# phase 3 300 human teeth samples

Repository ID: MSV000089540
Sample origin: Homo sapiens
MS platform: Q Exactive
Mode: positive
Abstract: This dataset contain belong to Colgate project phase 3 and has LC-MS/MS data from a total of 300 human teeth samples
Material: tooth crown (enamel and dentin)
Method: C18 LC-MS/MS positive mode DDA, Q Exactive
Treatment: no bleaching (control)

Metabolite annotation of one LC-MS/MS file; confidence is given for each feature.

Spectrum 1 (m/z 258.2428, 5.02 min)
57.0704=145 [C4H9+]
71.0859=75 [C5H11+]
72.0448=196 [C3H6NO+]
85.1013=55 [C6H13+]
90.0551=1000 [C3H8NO2+]
109.1012=38
111.0809=44 [C7H11O+]
113.0600=46 [C6H9O2+]
258.2434=94 [C15H32NO2+ (precursor)]
Interpretation: Ion C15H32NO2+, likely [M+H]+ of C15H31NO2; structure open.

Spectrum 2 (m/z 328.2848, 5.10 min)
100.0758=1000 [C5H10NO+]
160.0971=103 [C7H14NO3+]
163.0750=31
328.2849=569 [C19H38NO3+ (precursor)]
Interpretation: Ion C19H38NO3+, likely [M+H]+ of C19H37NO3; structure open.
Ranked candidates: dodecyl 3-morpholin-4-ylpropanoate, CCCCCCCCCCCCOC(=O)CCN1CCOCC1 as [M+H]+, p=42%; dodecyl 2-(4-methylmorpholin-4-ium-4-yl)acetate, CCCCCCCCCCCCOC(=O)C[N+]1(C)CCOCC1 as [M]+, p=3%; not listed, p=55%

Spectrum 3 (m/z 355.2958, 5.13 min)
70.0653=63 [C4H8N+]
99.0918=31
127.0869=326 [C6H11N2O+]
142.0868=32
310.2745=1000 [C19H36NO2+ loss of CH3NO]
311.2787=107
355.2955=98 [C20H39N2O3+ (precursor)]
Interpretation: Ion C20H39N2O3+, likely [M+H]+ of C20H38N2O3; structure open.
Ranked candidates for C20H38N2O3 [M+H]+: CCCCCCCCCCCCOC(=O)CCN1CCCC1C(N)=O (in silico), p=12%; not listed, p=88%

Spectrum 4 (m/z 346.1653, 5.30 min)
55.0544=41 [C4H7+]
81.0702=50 [C6H9+]
95.0492=49 [C6H7O+]
97.0648=104 [C6H9O+]
99.0442=89 [C5H7O2+]
113.0603=55 [C6H9O2+]
123.0806=60 [C8H11O+]
149.0601=1000 [C9H9O2+]
149.1324=59 [C11H17+]
150.0636=190
169.0864=73 [C9H13O3+]
223.8031=50
320.9940=61
Interpretation: Composition C19H24NO5+; not identified further.

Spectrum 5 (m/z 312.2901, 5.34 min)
84.0810=1000 [C5H10N+]
115.0755=59 [C6H11O2+]
144.1023=129 [C7H14NO2+]
163.0755=77
277.2168=30
312.2904=511 [C19H38NO2+ (precursor)]
Interpretation: Ion C19H38NO2+, likely [M+H]+ of C19H37NO2; structure open.
Ranked candidates for C19H37NO2 [M+H]+: CCCCCCCCCCCCOC(=O)CCN1CCCC1 (in silico), p=13%; not listed, p=87%

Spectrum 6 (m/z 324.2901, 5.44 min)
95.0855=13
96.0809=359 [C6H10N+]
107.9670=12
156.1021=159 [C8H14NO2+]
262.0917=11
324.2903=1000 [C20H38NO2+ (precursor)]
Interpretation: Composition C20H38NO2+; not identified further.

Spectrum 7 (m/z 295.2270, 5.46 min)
81.0702=69 [C6H9+]
95.0856=140 [C7H11+]
107.0860=72 [C8H11+]
109.1015=89 [C8H13+]
121.1015=123 [C9H13+]
123.0421=78
123.0811=154 [C8H11O+]
123.1172=92 [C9H15+]
135.1170=108 [C10H15+]
137.0969=71 [C9H13O+]
147.1175=89 [C11H15+]
149.1333=98 [C11H17+]
151.1122=100 [C10H15O+]
163.0750=80
231.2117=221 [C17H27+ loss of CH2O2 + H2O]
249.2217=890 [C17H29O+ loss of CH2O2]
277.2166=1000 [C18H29O2+ loss of H2O]
278.2207=86
Interpretation: Ion C18H31O3+, likely [M+H]+ of C18H30O3; structure open.
Ranked candidates for C18H30O3 [M+H]+: 13-(3-oxocyclopenten-1-yl)tridecanoic acid, O=C(O)CCCCCCCCCCCCC1=CC(=O)CC1, p=8%; CCCCCC1=C(CCCCCCCC(=O)O)CCC1=O (in silico), p=4%; 8-((1R,5S)-2-oxo-5-pentylcyclopent-3-en-1-yl)octanoic acid, CCCCCC1C=CC(=O)C1CCCCCCCC(=O)O, p=4%; not listed, p=84%

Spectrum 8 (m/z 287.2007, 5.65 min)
85.0650=1000 [C5H9O+]
86.0682=53
99.0451=32
102.1305=32
111.0441=34
113.0602=33
162.1016=34
169.1016=173 [C13H13+]
183.1179=44 [C14H15+]
209.1333=250 [C16H17+ loss of C3H10O2]
210.1367=39
211.1485=237 [C16H19+ loss of C3H8O2]
225.1645=100 [C17H21+ loss of C2H6O2]
227.1802=65 [C17H23+ loss of C2H4O2]
251.1796=217 [C19H23+ loss of 2 H2O]
252.1821=36
269.1915=38
287.2008=53 [C19H27O2+ (precursor)]
Interpretation: Composition C19H27O2+; not identified further.

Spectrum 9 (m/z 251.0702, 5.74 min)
80.9482=51
107.9672=63
109.0643=46
111.0808=47
167.0858=911 [C13H11+ loss of C3O3]
168.0886=84
177.0704=60 [C14H9+ loss of C2H2O3]
178.0778=83
179.0854=156 [C14H11+ loss of C2O3]
195.0810=1000 [C14H11O+ loss of C2O2]
196.0843=88
205.0647=92 [C15H9O+ loss of CH2O2]
223.0756=701 [C15H11O2+ loss of CO]
224.0796=48
233.0595=78 [C16H9O2+ loss of H2O]
Interpretation: Ion C16H11O3+, likely [M+H]+ of C16H10O3; structure open.
Ranked candidates for C16H10O3 [M+H]+: 2-oxo-3-phenylchromene-4-carbaldehyde, O=Cc1c(-c2ccccc2)c(=O)oc2ccccc12, p=18%; 2,3-Diphenylmaleic anhydride, O=C1OC(=O)C(c2ccccc2)=C1c1ccccc1, p=9%; 1-oxo-4-phenylisochromene-3-carbaldehyde, O=Cc1oc(=O)c2ccccc2c1-c1ccccc1, p=5%; O=Cc1ccccc1-c1cc2ccccc2oc1=O (in silico), p=3%; not listed, p=65%

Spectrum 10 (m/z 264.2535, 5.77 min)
57.0705=424 [C4H9+]
59.0497=118 [C3H7O+]
69.0702=53 [C5H9+]
71.0859=657 [C5H11+]
76.9898=51
85.1015=458 [C6H13+]
87.8966=40
89.0599=1000
107.0705=885 [C4H11O3+]
109.1013=68 [C8H13+]
112.9361=41
123.0809=46
149.1329=102
177.0896=48
206.8250=44
247.2269=49 [C14H31O3+ loss of NH3]
Interpretation: Ion C14H34NO3+, likely [M+NH4]+ of C14H30O3; structure open.
Ranked candidates for C14H30O3 [M+NH4]+: 2-(2-decoxyethoxy)ethanol, CCCCCCCCCCOCCOCCO, p=24%; 2-[2-(8-methylnonoxy)ethoxy]ethanol, CC(C)CCCCCCCOCCOCCO, p=8%; 2-[2-(7-methylnonoxy)ethoxy]ethanol, CCC(C)CCCCCCOCCOCCO, p=4%; not listed, p=64%

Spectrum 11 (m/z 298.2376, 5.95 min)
89.0599=101
91.0544=40 [C7H7+]
107.0705=117 [C4H11O3+]
113.0236=61 [C5H5O3+]
119.0859=1000 [C9H11+]
120.0891=50
163.1332=176 [C8H19O3+]
Interpretation: Composition C17H32NO3+; not identified further. Class: Benzene and substituted derivatives.

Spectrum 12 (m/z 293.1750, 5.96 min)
57.0705=104 [C4H9+]
97.0651=31 [C6H9O+]
107.0856=38 [C8H11+]
149.0963=36 [C10H13O+]
149.1328=40 [C11H17+]
153.0551=26 [C8H9O3+]
159.0805=40 [C11H11O+]
163.1118=39 [C11H15O+]
173.0966=38 [C12H13O+]
177.0917=36 [C11H13O2+]
181.0501=136 [C9H9O4+]
191.1069=82 [C12H15O2+]
209.1180=151 [C12H17O3+ loss of C5H8O]
219.1020=48 [C13H15O3+ loss of C4H10O]
237.1125=402 [C13H17O4+ loss of C4H8]
238.1161=44
251.1281=82 [C14H19O4+ loss of C3H6]
293.1750=1000 [C17H25O4+ (precursor)]
Interpretation: Ion C17H25O4+, likely [M+H]+ of C17H24O4; structure open.

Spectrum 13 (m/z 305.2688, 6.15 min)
57.0341=74 [C3H5O+]
57.0704=869 [C4H9+]
59.0498=508 [C3H7O+]
59.0522=80
69.0702=101 [C5H9+]
71.0860=1000 [C5H11+]
83.0857=101 [C6H11+]
85.1016=100 [C6H13+]
89.0600=658
90.9767=341
97.0648=182 [C6H9O+]
97.1013=120 [C7H13+]
99.0445=155 [C5H7O2+]
101.0598=166 [C5H9O2+]
107.0703=76 [C4H11O3+]
107.9670=218
113.0601=224 [C6H9O2+]
151.0965=70 [C6H15O4+]
Interpretation: Ion C17H37O4+, likely [M+H]+ of C17H36O4; structure open.
Ranked candidates for C17H36O4 [M+H]+: CCCCC(CC)COCC(C)OCC(C)OCC(C)O, p=15%; 2-[2-(2-undecoxyethoxy)ethoxy]ethanol, CCCCCCCCCCCOCCOCCOCCO, p=15%; 2-[2-[2-(2-ethylhexoxy)propoxy]propoxy]propan-1-ol, CCCCC(CC)COC(C)COC(C)COC(C)CO, p=7%; 1-[1-(1-octoxypropan-2-yloxy)propan-2-yloxy]propan-2-ol, CCCCCCCCOCC(C)OCC(C)OCC(C)O, p=5%; not listed, p=58%

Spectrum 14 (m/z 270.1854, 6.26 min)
57.0340=502 [C3H5O+]
57.0703=53 [C4H9+]
69.0702=166 [C5H9+]
81.0701=64 [C6H9+]
83.0857=65 [C6H11+]
95.0856=78 [C7H11+]
97.1012=58 [C7H13+]
107.0858=64 [C8H11+]
109.1015=102 [C8H13+]
111.1168=47 [C8H15+]
123.1169=110 [C9H15+]
127.1125=48 [C8H15O+]
137.0585=43
149.1326=80 [C11H17+]
212.1441=106 [C15H18N+ loss of C3H6O]
214.1596=1000 [C15H20N+ loss of C3H4O]
215.1630=99
270.1857=148 [C18H24NO+ (precursor)]
Interpretation: Ion C18H24NO+, likely [M+H]+ of C18H23NO; structure open.

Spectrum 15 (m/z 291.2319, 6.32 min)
85.0650=1000 [C5H9O+]
95.0855=36
97.0648=58 [C6H9O+]
101.0597=48 [C5H9O2+]
109.1017=40 [C8H13+]
113.0599=338 [C6H9O2+]
123.0807=40
127.0757=31
147.1173=43 [C11H15+]
169.0863=83
171.1165=40
199.1492=127
215.1796=62 [C16H23+ loss of C3H8O2]
231.2110=54 [C17H27+ loss of C2H4O2]
255.2110=292 [C19H27+ loss of 2 H2O]
273.2229=56 [C19H29O+ loss of H2O]
Interpretation: Composition C19H31O2+; not identified further.

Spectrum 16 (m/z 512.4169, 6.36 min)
89.0598=1000 [C4H9O2+]
133.0863=672 [C6H13O3+]
177.1125=116 [C8H17O4+]
Interpretation: Ion C26H58NO8+, likely [M+NH4]+ of C26H54O8; structure open. Class: Organooxygen compounds.
Ranked candidates for C26H54O8 [M+NH4]+: Dodecylheptaglycol, CCCCCCCCCCCCOCCOCCOCCOCCOCCOCCOCCO, p=30%; CCCCCCCCCCC(C)OCCOCCOCCOCCOCCOCCOCCO (in silico), p=5%; not listed, p=65%

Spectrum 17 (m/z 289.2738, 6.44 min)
57.0704=1000 [C4H9+]
71.0859=764 [C5H11+]
85.1014=488 [C6H13+]
89.0597=104
90.9767=201
95.0856=60 [C7H11+]
97.0648=119 [C6H9O+]
99.0444=64
101.0599=115 [C5H9O2+]
107.0707=58 [C4H11O3+]
113.0593=63
121.1013=54 [C9H13+]
123.0805=76
127.0755=84
167.1073=55
169.0864=261
188.0139=48
227.1274=54
Interpretation: Composition C17H37O3+; not identified further. Another ion of the same compound would help confirm this.

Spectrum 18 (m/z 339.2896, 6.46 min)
69.0703=364 [C5H9+]
81.0702=237 [C6H9+]
83.0858=179 [C6H11+]
95.0857=410 [C7H11+]
97.1015=261 [C7H13+]
107.0857=156 [C8H11+]
109.1014=1000 [C8H13+]
111.0806=184 [C7H11O+]
111.1171=170 [C8H15+]
121.1012=251 [C9H13+]
123.1170=488 [C9H15+]
137.0963=269 [C9H13O+]
137.1329=188 [C10H17+]
149.1330=302 [C11H17+]
151.1484=418 [C11H19+]
163.1484=228 [C12H19+]
191.1796=220
321.2785=260 [C21H37O2+ loss of H2O]
Interpretation: Level 3: related to FA 18:2, with +C3H6O (+58.0419 Da). That gives C21H38O3 ([M+H]+). The formula is firmer than the structure.

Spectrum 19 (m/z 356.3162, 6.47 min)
69.0703=203 [C5H9+]
81.0702=141 [C6H9+]
83.0857=196 [C6H11+]
95.0857=392 [C7H11+]
97.1014=195 [C7H13+]
109.1016=1000 [C8H13+]
111.1169=171 [C8H15+]
121.1014=143 [C9H13+]
123.1172=425 [C9H15+]
137.0968=211 [C9H13O+]
137.1333=216 [C10H17+]
149.1330=268 [C11H17+]
151.1484=730 [C11H19+]
163.1481=222 [C12H19+]
179.1433=149 [C12H19O+]
191.1797=200 [C14H23+]
303.2687=191 [C21H35O+ loss of 2 H2O + NH3]
321.2790=815 [C21H37O2+ loss of H2O + NH3]
Interpretation: Ion C21H42NO3+, likely [M+NH4]+ of C21H38O3; structure open.

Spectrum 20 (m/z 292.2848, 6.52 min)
57.0704=490 [C4H9+]
59.0496=40 [C3H7O+]
71.0859=440 [C5H11+]
81.0702=44 [C6H9+]
85.1014=277 [C6H13+]
89.0599=1000
95.0856=53 [C7H11+]
97.0229=40
97.0647=83 [C6H9O+]
101.0600=46 [C5H9O2+]
107.0704=879 [C4H11O3+]
108.0740=45
109.1014=62 [C8H13+]
115.0753=44 [C6H11O2+]
121.1011=49 [C9H13+]
149.1329=41 [C11H17+]
201.1647=76
257.2270=138
Interpretation: Ion C16H38NO3+, likely [M+NH4]+ of C16H34O3; structure open. Class: Organooxygen compounds.
Ranked candidates for C16H34O3 [M+NH4]+: 2-(2-dodecoxyethoxy)ethanol, CCCCCCCCCCCCOCCOCCO, p=10%; not listed, p=90%

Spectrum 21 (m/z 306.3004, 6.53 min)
57.0704=1000 [C4H9+]
67.0543=36
69.0703=50 [C5H9+]
71.0859=963 [C5H11+]
85.1013=640 [C6H13+]
89.0598=397
90.9767=83
95.0857=42 [C7H11+]
97.0650=91 [C6H9O+]
99.0442=31
99.1169=44 [C7H15+]
107.0705=474 [C4H11O3+]
107.9670=53
112.1209=32
113.0599=108
123.0805=38
171.1379=210
Interpretation: Ion C17H40NO3+, likely [M+NH4]+ of C17H36O3; structure open. Class: Organooxygen compounds.
Ranked candidates for C17H36O3 [M+NH4]+: 2-(2-tridecoxyethoxy)ethanol, CCCCCCCCCCCCCOCCOCCO, p=16%; not listed, p=84%

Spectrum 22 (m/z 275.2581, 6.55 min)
57.0704=705 [C4H9+]
59.0497=1000 [C3H7O+]
69.0701=64 [C5H9+]
71.0859=634 [C5H11+]
85.1012=598 [C6H13+]
86.9608=64
88.9102=58
89.0598=137
97.1014=55 [C7H13+]
106.0863=80
107.0702=78 [C4H11O3+]
112.0836=60
113.0598=81
121.1015=87 [C9H13+]
123.0808=53
183.1380=60
256.2640=78
Interpretation: Ion C16H35O3+, likely [M+H]+ of C16H34O3; structure open.
Ranked candidates for C16H34O3 [M+H]+: 1-(1-decoxypropan-2-yloxy)propan-2-ol, CCCCCCCCCCOCC(C)OCC(C)O, p=11%; CC(C)CCCC(C)CCOCC(C)OCC(C)O (in silico), p=8%; not listed, p=81%

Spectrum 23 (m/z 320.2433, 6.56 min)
57.0703=64 [C4H9+]
71.0131=156 [C3H3O2+]
89.0234=1000 [C3H5O3+]
97.0650=35
145.0863=227 [C7H13O3+]
Interpretation: Composition C16H34NO5+; not identified further.

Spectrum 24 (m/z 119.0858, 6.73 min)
58.0657=53
59.0735=70
91.0544=1000 [C7H7+ loss of C2H4]
119.0854=356 [C9H11+ (precursor)]
Interpretation: Composition C9H11+; not identified further.

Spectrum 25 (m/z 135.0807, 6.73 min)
53.0391=57 [C4H5+ loss of C5H6O]
77.0388=49 [C6H5+ loss of C3H6O]
95.0493=676 [C6H7O+ loss of C3H4]
105.0447=67
107.0493=1000 [C7H7O+ loss of C2H4]
107.0851=44 [C8H11+ loss of CO]
119.0859=32
135.0807=688 [C9H11O+ (precursor)]
Interpretation: Composition C9H11O+; not identified further. Class: Phenol ethers.

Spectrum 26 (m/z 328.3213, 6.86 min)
69.0703=878 [C5H9+]
81.0702=284 [C6H9+]
83.0858=529 [C6H11+]
95.0857=644 [C7H11+]
97.1014=457 [C7H13+]
107.9670=184
109.1014=1000 [C8H13+]
111.1171=439 [C8H15+]
121.1012=147 [C9H13+]
123.1170=549 [C9H15+]
127.1120=237 [C8H15O+]
135.1171=150 [C10H15+]
137.1327=402 [C10H17+]
149.1327=416 [C11H17+]
151.1484=685 [C11H19+]
165.1637=175 [C12H21+]
191.1794=204
255.1206=146
Interpretation: Ion C20H42NO2+, likely [M+NH4]+ of C20H38O2; structure open.

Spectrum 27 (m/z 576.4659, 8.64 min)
57.0704=208 [C4H9+]
69.0703=78 [C5H9+]
71.0859=203 [C5H11+]
73.0288=161 [C3H5O2+]
83.0857=58 [C6H11+]
85.1014=155 [C6H13+]
97.1013=66 [C7H13+]
105.0008=1000 [C3H5O2S+]
111.1168=54 [C8H15+]
123.0113=38
Interpretation: Composition C32H66NO5S+; not identified further. Class: Carboxylic acids and derivatives.

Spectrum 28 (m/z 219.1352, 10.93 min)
95.0606=103 [C5H7N2+]
110.0716=163 [C5H8N3+]
111.0914=60 [C6H11N2+]
124.0875=76 [C6H10N3+ loss of C4H5N3]
134.0725=77 [C7H8N3+ loss of C3H7N3]
136.0872=163 [C7H10N3+ loss of C3H5N3]
137.0825=448 [C6H9N4+ loss of C4H6N2]
151.0980=90 [C7H11N4+ loss of C3H4N2]
161.0826=259 [C8H9N4+ loss of C2H6N2]
162.1031=91 [C9H12N3+ loss of CH3N3]
165.0712=61
177.1138=148
178.1090=1000 [C8H12N5+ loss of C2H3N]
179.0932=159
202.1099=292 [C10H12N5+ loss of NH3]
219.1361=373 [C10H15N6+ (precursor)]
Interpretation: Composition C10H15N6+; not identified further.
